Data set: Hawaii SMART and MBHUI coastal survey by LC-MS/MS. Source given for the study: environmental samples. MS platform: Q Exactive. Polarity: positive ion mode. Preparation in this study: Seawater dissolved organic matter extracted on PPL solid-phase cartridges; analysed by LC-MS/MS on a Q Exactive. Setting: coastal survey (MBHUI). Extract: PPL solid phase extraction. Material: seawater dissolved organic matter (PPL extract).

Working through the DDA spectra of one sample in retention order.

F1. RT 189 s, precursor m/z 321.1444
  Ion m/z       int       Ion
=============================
 321.1449       100 C16H21N2O5+ (precursor)
 303.1337        33 C16H19N2O4+ (H2O lost)
 289.1176        29
 225.1237        26 C11H17N2O3+ (C5H4O2 lost)
 303.0968        17
 146.0599        16 C9H8NO+
 275.1383        11
 275.1008        10
 257.1208         7
 187.1114         6 C13H15O+
Call: The ion is C16H21N2O5+. (p = 1.00)

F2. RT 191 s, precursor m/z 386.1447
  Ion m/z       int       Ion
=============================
 351.1082       100 C17H19O8+ (H2O + NH3 lost)
 305.1027        76 C16H17O6+ (CH7NO3 lost)
 333.0970        63 C17H17O7+ (2 H2O + NH3 lost)
 323.1132        60 C16H19O7+ (CH5NO2 lost)
 333.1341        59
 369.1152        58
 351.1450        52
 287.1281        40
 305.1394        37
 287.0920        33 C16H15O5+ (CH9NO4 lost)
Call: The ion is C17H24NO9+. (p = 1.00)

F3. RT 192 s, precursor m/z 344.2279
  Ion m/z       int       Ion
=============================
  89.0603       100 C4H9O2+ from *CCOCCO
 133.0860        71
 327.2013        29 C14H31O8+ (NH3 lost)
 177.1122        15 C8H17O4+ from *CCOCCOCCOCCO
 283.1750         4
 239.1488         3
  87.0447         3
 221.1383         2
Call: Best structure, with high confidence: heptaethylene glycol, OCCOCCOCCOCCOCCOCCOCCO (C14H30O8, [M+NH4]+). Class: Organooxygen compounds. (p = 0.96).
Structure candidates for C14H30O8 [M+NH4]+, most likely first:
heptaethylene glycol, OCCOCCOCCOCCOCCOCCOCCO 96%
not listed 4%

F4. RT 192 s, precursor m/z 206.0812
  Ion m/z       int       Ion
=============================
 206.0817       100 C11H12NO3+ (precursor)
 164.0705        32 C9H10NO2+ (C2H2O lost)
 188.0695        29
 178.0856        25
 188.1063        22
 160.0753        21 C10H10NO+ (CH2O2 lost)
 146.0603        11 C9H8NO+ (C2H4O2 lost)
 178.0491        10
 162.0911         9 C10H12NO+ (CO2 lost)
 177.0783         8 C10H11NO2+•
Call: The ion is C11H12NO3+. (p = 0.96)

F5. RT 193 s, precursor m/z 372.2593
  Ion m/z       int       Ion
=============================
 103.0395       100 C4H7O3+
  89.0603        94 C4H9O2+
 133.0860        94
 327.2013        58 C14H31O8+ (C2H7N lost)
 337.1283        31
 319.1178        22
 291.1231        20
 177.1122        19 C8H17O4+
 337.0917        16
  87.0447        16 C4H7O2+
Call: Ion C16H38NO8+, likely [M+NH4]+ of C16H34O8; structure open. Class: Organooxygen compounds. (p = 0.90).
Structure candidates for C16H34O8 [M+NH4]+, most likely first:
CCOCCOCCOCCOCCOCCOCCOCCO 20%
not listed 80%

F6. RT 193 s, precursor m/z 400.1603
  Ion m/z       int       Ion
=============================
 365.1238       100 C18H21O8+ (H2O + NH3 lost)
 347.1129        65 C18H19O7+ (2 H2O + NH3 lost)
 319.1177        62 C17H19O6+ (CH7NO3 lost)
 383.1342        56 C18H23O9+ (NH3 lost)
 337.1288        48 C17H21O7+ (CH5NO2 lost)
 301.1072        43 C17H17O5+ (CH9NO4 lost)
 365.0855        42
 273.1124        38 C16H17O4+
 329.1021        26 C18H17O6+ (H9NO3 lost)
 291.1226        24 C16H19O5+
Call: The ion is C18H26NO9+. (p = 1.00)

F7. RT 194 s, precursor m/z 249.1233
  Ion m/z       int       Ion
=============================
 249.1240       100 C13H17N2O3+ (precursor)
 231.1133        70 C13H15N2O2+ (H2O lost)
 185.1079        15 C12H13N2+ (CH2O2 + H2O lost)
 203.1207         8
 204.1020         5 C12H14NO2+ (CH3NO lost)
 231.0756         5
 213.1038         4
 161.0962         4 C11H13O+ (C2H4N2O2 lost)
 203.0707         3 C12H11O3+ (CH6N2 lost)
 105.0703         3   C8H9+
Call: C13H17N2O3+ fits the precursor and fragments; [M+H]+ of C13H16N2O3. Structure not assigned.

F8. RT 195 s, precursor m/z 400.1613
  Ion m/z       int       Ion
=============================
 365.1236       100 C18H21O8+ (H2O + NH3 lost)
 319.1180        75 C17H19O6+ (CH7NO3 lost)
 347.1128        61 C18H19O7+ (2 H2O + NH3 lost)
 301.1073        49 C17H17O5+ (CH9NO4 lost)
 337.1287        48 C17H21O7+ (CH5NO2 lost)
 383.1360        44
 273.1119        32 C16H17O4+
 365.0855        27
 257.1186        25 C16H17O3+
 319.0810        25 C16H15O7+ (C2H11NO2 lost)
Call: Ion C18H26NO9+, likely [M+NH4]+ of C18H22O9; structure open. (p = 0.96)

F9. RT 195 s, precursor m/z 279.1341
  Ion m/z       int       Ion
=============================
 147.0917       100 C9H11N2+
 279.1339        50 C14H19N2O4+ (precursor)
 247.1078        50 C13H15N2O3+ (CH4O lost)
 203.1180        18 C12H15N2O+ (C2H4O3 lost)
 261.1232        15 C14H17N2O3+ (H2O lost)
 248.0917         8 C13H14NO4+ (CH5N lost)
 229.0978         7 C13H13N2O2+ (CH6O2 lost)
 233.1277         5
 261.0862         5
 262.1071         5 C14H16NO4+ (NH3 lost)
Call: Ion C14H19N2O4+, likely [M+H]+ of C14H18N2O4; structure open. (p = 0.77).
Structure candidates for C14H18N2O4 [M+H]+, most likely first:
alpha-ribazole, Cc1cc2ncn(C3OC(CO)C(O)C3O)c2cc1C 12%
not listed 88%

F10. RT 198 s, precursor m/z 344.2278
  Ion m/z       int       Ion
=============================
  89.0603       100 C4H9O2+ from *CCOCCO
 133.0861        70
 327.2014        30 C14H31O8+ (NH3 lost)
 177.1123        16 C8H17O4+ from *CCOCCOCCOCCO
 283.1753         3
 239.1491         3
  87.0447         3
 309.0966         3
 221.1380         2
 309.1332         2
Call: Best structure, with high confidence: heptaethylene glycol, OCCOCCOCCOCCOCCOCCOCCO (C14H30O8, [M+NH4]+). Class: Organooxygen compounds. (p = 0.96).
Structure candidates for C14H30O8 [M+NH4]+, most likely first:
heptaethylene glycol, OCCOCCOCCOCCOCCOCCOCCO 96%
not listed 4%

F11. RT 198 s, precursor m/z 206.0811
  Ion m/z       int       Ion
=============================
 206.0810       100 C11H12NO3+ (precursor)
 188.0701        32 C11H10NO2+ (H2O lost)
 164.0705        31 C9H10NO2+ (C2H2O lost)
 178.0858        26 C10H12NO2+ (CO lost)
 160.0752        24 C10H10NO+ (CH2O2 lost)
 188.1067        20
 146.0588        13
 178.0495        10 C9H8NO3+ (C2H4 lost)
 177.0785         9 C10H11NO2+•
 160.1109         9
Call: The ion is C11H12NO3+. (p = 0.99)

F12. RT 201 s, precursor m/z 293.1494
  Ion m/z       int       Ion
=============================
 293.1501       100 C15H21N2O4+ (precursor)
 275.1390        56 C15H19N2O3+ (H2O lost)
 275.1023        13
 261.1232        11 C14H17N2O3+ (CH4O lost)
 247.1462         9
 276.1230         7 C15H18NO4+ (NH3 lost)
 248.1284         7 C14H18NO3+ (CH3NO lost)
 233.1314         6
 187.1107         5
 249.1244         5 C13H17N2O3+ (C2H4O lost)
Call: The ion is C15H21N2O4+. (p = 0.98)

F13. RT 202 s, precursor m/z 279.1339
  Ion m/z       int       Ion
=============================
 279.1340       100 C14H19N2O4+ (precursor)
 147.0917        87 C9H11N2+
 247.1078        61 C13H15N2O3+ (CH4O lost)
 261.1234        34 C14H17N2O3+ (H2O lost)
 248.0914        29 C13H14NO4+ (CH5N lost)
 203.1183        23 C12H15N2O+ (C2H4O3 lost)
 229.0976        17 C13H13N2O2+ (CH6O2 lost)
 233.1284        13 C13H17N2O2+ (CH2O2 lost)
 173.0959        10 C12H13O+
 262.1075        10 C14H16NO4+ (NH3 lost)
Call: Ion C14H19N2O4+, likely [M+H]+ of C14H18N2O4; structure open. (p = 0.74).
Structure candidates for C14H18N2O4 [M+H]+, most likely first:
alpha-ribazole, Cc1cc2ncn(C3OC(CO)C(O)C3O)c2cc1C 26%
not listed 74%

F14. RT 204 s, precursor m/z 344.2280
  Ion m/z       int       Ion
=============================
  89.0603       100 C4H9O2+
 133.0861        69
 327.2015        30 C14H31O8+ (NH3 lost)
 177.1123        15 C8H17O4+
 309.0977         6
 309.1346         4
 291.1240         4
 281.1029         4
 239.1487         3
 283.1756         3
Call: heptaethylene glycol, OCCOCCOCCOCCOCCOCCOCCO or a close isomer (C14H30O8, [M+NH4]+). (p = 0.90).
Structure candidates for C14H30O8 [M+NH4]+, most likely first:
heptaethylene glycol, OCCOCCOCCOCCOCCOCCOCCO 15%
not listed 85%

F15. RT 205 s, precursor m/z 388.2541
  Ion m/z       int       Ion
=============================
  89.0603       100 C4H9O2+ from *CCOCCO
 133.0860        67
 371.2276        21 C16H35O9+ (NH3 lost)
 177.1122        18 C8H17O4+ from *CCOCCOCCOCCO
  87.0446         4 C4H7O2+
 283.1747         3
 327.2009         3
 353.1227         2
 221.1383         2
Call: Best structure, with high confidence: Octaethylene glycol, OCCOCCOCCOCCOCCOCCOCCOCCO (C16H34O9, [M+NH4]+). Class: Organooxygen compounds. (p = 0.91).
Structure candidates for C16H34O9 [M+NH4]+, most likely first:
Octaethylene glycol, OCCOCCOCCOCCOCCOCCOCCOCCO 91%
not listed 9%

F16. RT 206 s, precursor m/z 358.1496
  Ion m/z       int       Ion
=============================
 103.0394       100 C4H7O3+
 323.1128        94 C16H19O7+ (H2O + NH3 lost)
  89.0603        62 C4H9O2+
 305.1024        57 C16H17O6+ (2 H2O + NH3 lost)
 277.1076        56 C15H17O5+ (CH7NO3 lost)
 133.0861        48
 341.1226        45
 295.1181        44 C15H19O6+ (CH5NO2 lost)
 259.0966        36 C15H15O4+ (CH9NO4 lost)
 305.1385        33
Call: The ion is C16H24NO8+. (p = 1.00)

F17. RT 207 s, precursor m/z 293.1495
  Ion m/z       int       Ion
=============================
 293.1501       100 C15H21N2O4+ (precursor)
 275.1391        56 C15H19N2O3+ (H2O lost)
 261.1236         9 C14H17N2O3+ (CH4O lost)
 275.1021         9
 247.1474         8
 248.1281         7 C14H18NO3+ (CH3NO lost)
 257.1302         6
 276.1235         5 C15H18NO4+ (NH3 lost)
 124.0759         5 C7H10NO+
 229.1333         4 C14H17N2O+ (CH2O2 + H2O lost)
Call: The ion is C15H21N2O4+. (p = 1.00)

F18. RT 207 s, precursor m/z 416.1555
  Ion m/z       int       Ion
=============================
 103.0395       100 C4H7O3+
  89.0603        85 C4H9O2+
 133.0861        67
 381.1161        60
 363.1077        49 C18H19O8+ (2 H2O + NH3 lost)
 335.1132        44 C17H19O7+ (CH7NO3 lost)
 317.1023        31 C17H17O6+ (CH9NO4 lost)
 353.1230        31 C17H21O8+ (CH5NO2 lost)
 371.2276        30
 363.1450        25
Call: Ion C18H26NO10+, likely [M+NH4]+ of C18H22O10; structure open. (p = 0.96)

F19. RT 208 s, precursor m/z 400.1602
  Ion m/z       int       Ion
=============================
 365.1231       100 C18H21O8+ (H2O + NH3 lost)
 319.1177        70 C17H19O6+ (CH7NO3 lost)
 347.1126        66 C18H19O7+ (2 H2O + NH3 lost)
 337.1289        50 C17H21O7+ (CH5NO2 lost)
 383.1335        49 C18H23O9+ (NH3 lost)
 301.1072        46 C17H17O5+ (CH9NO4 lost)
 273.1123        40 C16H17O4+
 347.1501        30
 329.1021        25 C18H17O6+ (H9NO3 lost)
 291.1235        22 C16H19O5+
Call: Ion C18H26NO9+, likely [M+NH4]+ of C18H22O9; structure open. (p = 0.96)

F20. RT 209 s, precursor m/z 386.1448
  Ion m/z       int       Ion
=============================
 351.1077       100 C17H19O8+ (H2O + NH3 lost)
 351.1448        70
 305.1023        66 C16H17O6+ (CH7NO3 lost)
 333.1343        65
 323.1129        60 C16H19O7+ (CH5NO2 lost)
 333.0968        57 C17H17O7+ (2 H2O + NH3 lost)
 369.1144        52
 287.0916        41 C16H15O5+ (CH9NO4 lost)
 305.1388        41
 287.1284        39
Call: Ion C17H24NO9+, likely [M+NH4]+ of C17H20O9; structure open. (p = 0.94)

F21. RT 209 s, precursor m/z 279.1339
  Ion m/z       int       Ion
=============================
 279.1338       100 C14H19N2O4+ (precursor)
 247.1079        51 C13H15N2O3+ (CH4O lost)
 261.1231        39 C14H17N2O3+ (H2O lost)
 147.0916        35 C9H11N2+
 229.0971        33 C13H13N2O2+ (CH6O2 lost)
 163.0869        14 C9H11N2O+
 203.1184        12 C12H15N2O+ (C2H4O3 lost)
  86.0969        10 C5H12N+
 215.1050         9
 248.0917         9 C13H14NO4+ (CH5N lost)
Call: The ion is C14H19N2O4+. (p = 0.95)

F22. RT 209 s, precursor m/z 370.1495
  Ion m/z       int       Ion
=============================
 335.1129       100 C17H19O7+ (H2O + NH3 lost)
 353.1242        81 C17H21O8+ (NH3 lost)
 307.1190        52 C16H19O6+ (CH5NO2 lost)
 289.1075        50 C16H17O5+ (CH7NO3 lost)
 317.1025        44 C17H17O6+ (2 H2O + NH3 lost)
 335.1497        44
 352.1396        40 C17H22NO7+ (H2O lost)
 261.1118        32 C15H17O4+
 317.1395        31
 243.1017        27 C15H15O3+
Call: The ion is C17H24NO8+. (p = 0.99)

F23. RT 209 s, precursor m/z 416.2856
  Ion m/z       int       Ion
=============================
  89.0603       100 C4H9O2+
 103.0395       100 C4H7O3+
 133.0861        85
 381.1157        41
 371.2273        37 C16H35O9+ (C2H7N lost)
 363.1075        33
 335.1127        30
 317.1021        27
 353.1231        22
 177.1123        22 C8H17O4+
Call: Ion C18H42NO9+, likely [M+NH4]+ of C18H38O9; structure open. Class: Organooxygen compounds. (p = 0.97)

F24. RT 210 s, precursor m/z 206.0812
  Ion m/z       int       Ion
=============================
 206.0815       100 C11H12NO3+ (precursor)
 164.0706        38 C9H10NO2+ (C2H2O lost)
 188.0700        34 C11H10NO2+ (H2O lost)
 178.0859        27 C10H12NO2+ (CO lost)
 160.0754        27 C10H10NO+ (CH2O2 lost)
 189.0745        19
 146.0603        14 C9H8NO+ (C2H4O2 lost)
 177.0782        12 C10H11NO2+•
 178.1224        11
 188.1055        10
Call: The ion is C11H12NO3+. (p = 1.00)

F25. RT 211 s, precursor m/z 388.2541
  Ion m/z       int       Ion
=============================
  89.0603       100 C4H9O2+ from *CCOCCO
 133.0860        68
 371.2276        21 C16H35O9+ (NH3 lost)
 177.1122        17 C8H17O4+ from *CCOCCOCCOCCO
  87.0447         4
 283.1750         3
 327.2015         3
 221.1383         2
Call: Best structure, with high confidence: Octaethylene glycol, OCCOCCOCCOCCOCCOCCOCCOCCO (C16H34O9, [M+NH4]+). Class: Organooxygen compounds. (p = 0.91).
Structure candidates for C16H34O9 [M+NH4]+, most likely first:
Octaethylene glycol, OCCOCCOCCOCCOCCOCCOCCOCCO 91%
not listed 9%

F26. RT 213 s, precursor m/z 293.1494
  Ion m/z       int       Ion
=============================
 293.1499       100 C15H21N2O4+ (precursor)
 275.1389        47 C15H19N2O3+ (H2O lost)
 248.1283        16 C14H18NO3+ (CH3NO lost)
 261.1239        12 C14H17N2O3+ (CH4O lost)
 275.1015        11
 276.1234         9 C15H18NO4+ (NH3 lost)
 247.1473         8
 159.1164         6 C12H15+
 247.1013         5
 201.0897         5
Call: Ion C15H21N2O4+, likely [M+H]+ of C15H20N2O4; structure open. (p = 0.74).
Structure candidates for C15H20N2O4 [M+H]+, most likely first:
Bripiodionen, CC(C)C1OC(=C2C(=O)C(CC(N)=O)N=C2O)C=CC1C 6%
Epiderstatin, CC1CC(C)C(O)=NC1=CC(=O)CC1CC(=O)N=C(O)C1 5%
not listed 89%

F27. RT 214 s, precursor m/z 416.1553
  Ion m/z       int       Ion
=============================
 103.0394       100 C4H7O3+
  89.0602        56 C4H9O2+
 133.0860        54
 381.1156        30
 363.1078        25 C18H19O8+ (2 H2O + NH3 lost)
 335.1129        22 C17H19O7+ (CH7NO3 lost)
 371.2278        20
 353.1225        18
 317.1021        17 C17H17O6+ (CH9NO4 lost)
  87.0446        14 C4H7O2+
Call: Ion C18H26NO10+, likely [M+NH4]+ of C18H22O10; structure open. (p = 0.95)

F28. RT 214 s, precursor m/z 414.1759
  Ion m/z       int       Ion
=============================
 379.1400       100 C19H23O8+ (H2O + NH3 lost)
 361.1284        78 C19H21O7+ (2 H2O + NH3 lost)
 333.1339        71 C18H21O6+ (CH7NO3 lost)
 379.1010        71
 315.1228        67 C18H19O5+ (CH9NO4 lost)
 333.0968        50 C17H17O7+ (C2H11NO2 lost)
 414.1777        49 C19H28NO9+ (precursor)
 397.1558        47
 351.1438        40 C18H23O7+ (CH5NO2 lost)
 343.1180        38 C19H19O6+ (H9NO3 lost)
Call: Ion C19H28NO9+, likely [M+NH4]+ of C19H24O9; structure open. (p = 0.97)

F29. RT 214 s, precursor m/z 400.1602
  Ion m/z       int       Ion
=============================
 365.1248       100 C18H21O8+ (H2O + NH3 lost)
 319.1190        69 C17H19O6+ (CH7NO3 lost)
 347.1135        65 C18H19O7+ (2 H2O + NH3 lost)
 383.1332        50 C18H23O9+ (NH3 lost)
 301.1083        49 C17H17O5+ (CH9NO4 lost)
 337.1295        48 C17H21O7+ (CH5NO2 lost)
 273.1136        33 C16H17O4+
 347.1505        32
 301.1452        29
 329.1032        28 C18H17O6+ (H9NO3 lost)
Call: Ion C18H26NO9+, likely [M+NH4]+ of C18H22O9; structure open. (p = 0.96)

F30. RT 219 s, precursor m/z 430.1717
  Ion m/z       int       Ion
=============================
 395.1339       100 C19H23O9+ (H2O + NH3 lost)
 377.1237        84 C19H21O8+ (2 H2O + NH3 lost)
 349.1291        82 C18H21O7+ (CH7NO3 lost)
 331.1176        59 C18H19O6+ (CH9NO4 lost)
 303.1231        50 C17H19O5+
  86.0970        43
 359.1125        41 C19H19O7+ (H9NO3 lost)
 367.1394        41 C18H23O8+ (CH5NO2 lost)
 413.1458        31 C19H25O10+ (NH3 lost)
 285.1127        30 C17H17O4+
Call: The ion is C19H28NO10+. (p = 1.00)

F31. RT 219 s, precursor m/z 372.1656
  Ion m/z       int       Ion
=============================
 337.1283       100 C17H21O7+ (H2O + NH3 lost)
 319.1176        74 C17H19O6+ (2 H2O + NH3 lost)
 291.1227        65 C16H19O5+ (CH7NO3 lost)
 355.1386        59 C17H23O8+ (NH3 lost)
 273.1123        53 C16H17O4+ (CH9NO4 lost)
  89.0603        48 C4H9O2+
  99.0446        45 C5H7O2+
 309.1329        42 C16H21O6+ (CH5NO2 lost)
 337.0910        42
 245.1177        35 C15H17O3+
Call: Ion C17H26NO8+, likely [M+NH4]+ of C17H22O8; structure open. (p = 0.97)

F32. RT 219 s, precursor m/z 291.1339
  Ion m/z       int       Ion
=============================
 291.1341       100 C15H19N2O4+ (precursor)
 273.1231        37 C15H17N2O3+ (H2O lost)
 245.1283        15 C14H17N2O2+ (CH2O2 lost)
 132.0843        11
 215.1182         9 C13H15N2O+ (C2H4O3 lost)
 246.1123         7 C14H16NO3+ (CH3NO lost)
 274.1082         7 C15H16NO4+ (NH3 lost)
 259.1091         7 C14H15N2O3+ (CH4O lost)
 273.0862         6
 124.0756         6 C7H10NO+
Call: The ion is C15H19N2O4+. (p = 1.00)

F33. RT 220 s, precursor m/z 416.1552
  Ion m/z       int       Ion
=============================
 103.0394       100 C4H7O3+
  89.0603        19 C4H9O2+
 133.0861        15
 335.1129        12 C17H19O7+ (CH7NO3 lost)
 381.1158        12
 103.0757        12 C5H11O2+
  87.0446        11 C4H7O2+
 147.0653        11 C6H11O4+
 363.1073         9 C18H19O8+ (2 H2O + NH3 lost)
 363.1451         9
Call: Ion C18H26NO10+, likely [M+NH4]+ of C18H22O10; structure open. (p = 0.87)

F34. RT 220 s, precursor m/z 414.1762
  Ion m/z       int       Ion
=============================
 379.1395       100 C19H23O8+ (H2O + NH3 lost)
 361.1287        74 C19H21O7+ (2 H2O + NH3 lost)
 333.1340        65 C18H21O6+ (CH7NO3 lost)
 315.1230        65 C18H19O5+ (CH9NO4 lost)
 397.1537        62
 379.1011        49
 333.0971        45 C17H17O7+ (C2H11NO2 lost)
 351.1434        40
 287.1284        39 C17H19O4+
 343.1176        34 C19H19O6+ (H9NO3 lost)
Call: Ion C19H28NO9+, likely [M+NH4]+ of C19H24O9; structure open. (p = 0.98)

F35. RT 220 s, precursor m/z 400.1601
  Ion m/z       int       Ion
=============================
 365.1228       100 C18H21O8+ (H2O + NH3 lost)
 319.1179        73 C17H19O6+ (CH7NO3 lost)
 347.1125        70 C18H19O7+ (2 H2O + NH3 lost)
 301.1070        57 C17H17O5+ (CH9NO4 lost)
 337.1284        56 C17H21O7+ (CH5NO2 lost)
 383.1318        54
 273.1125        38 C16H17O4+
 347.1498        34
 301.1433        33
 291.1232        33 C16H19O5+
Call: The ion is C18H26NO9+. (p = 1.00)

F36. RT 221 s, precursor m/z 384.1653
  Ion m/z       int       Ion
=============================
 349.1292       100 C18H21O7+ (H2O + NH3 lost)
 367.1410        64
 303.1233        55 C17H19O5+ (CH7NO3 lost)
 331.1183        53 C18H19O6+ (2 H2O + NH3 lost)
 321.1339        46 C17H21O6+ (CH5NO2 lost)
 285.1125        38 C17H17O4+ (CH9NO4 lost)
 384.1639        29 C18H26NO8+ (precursor)
 366.1115        25
 320.1159        25
 257.1178        24 C16H17O3+
Call: Ion C18H26NO8+, likely [M+NH4]+ of C18H22O8; structure open. (p = 0.95)

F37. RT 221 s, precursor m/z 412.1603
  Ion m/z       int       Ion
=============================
 377.1240       100 C19H21O8+ (H2O + NH3 lost)
 331.1187        70 C18H19O6+ (CH7NO3 lost)
 395.1309        64
 349.1293        60 C18H21O7+ (CH5NO2 lost)
 359.1127        59 C19H19O7+ (2 H2O + NH3 lost)
 359.1469        47
 313.1071        43 C18H17O5+ (CH9NO4 lost)
 394.1531        37
 377.1684        32
 285.1128        31 C17H17O4+
Call: The ion is C19H26NO9+. (p = 0.99)

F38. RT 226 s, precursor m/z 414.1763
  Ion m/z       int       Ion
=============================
 379.1390       100 C19H23O8+ (H2O + NH3 lost)
 333.1339        81 C18H21O6+ (CH7NO3 lost)
 361.1284        74 C19H21O7+ (2 H2O + NH3 lost)
 315.1230        65 C18H19O5+ (CH9NO4 lost)
 379.1009        51
 351.1449        48 C18H23O7+ (CH5NO2 lost)
 397.1547        44
 343.1180        37 C19H19O6+ (H9NO3 lost)
 333.0960        35
 287.1284        35 C17H19O4+
Call: Ion C19H28NO9+, likely [M+NH4]+ of C19H24O9; structure open. (p = 0.98)
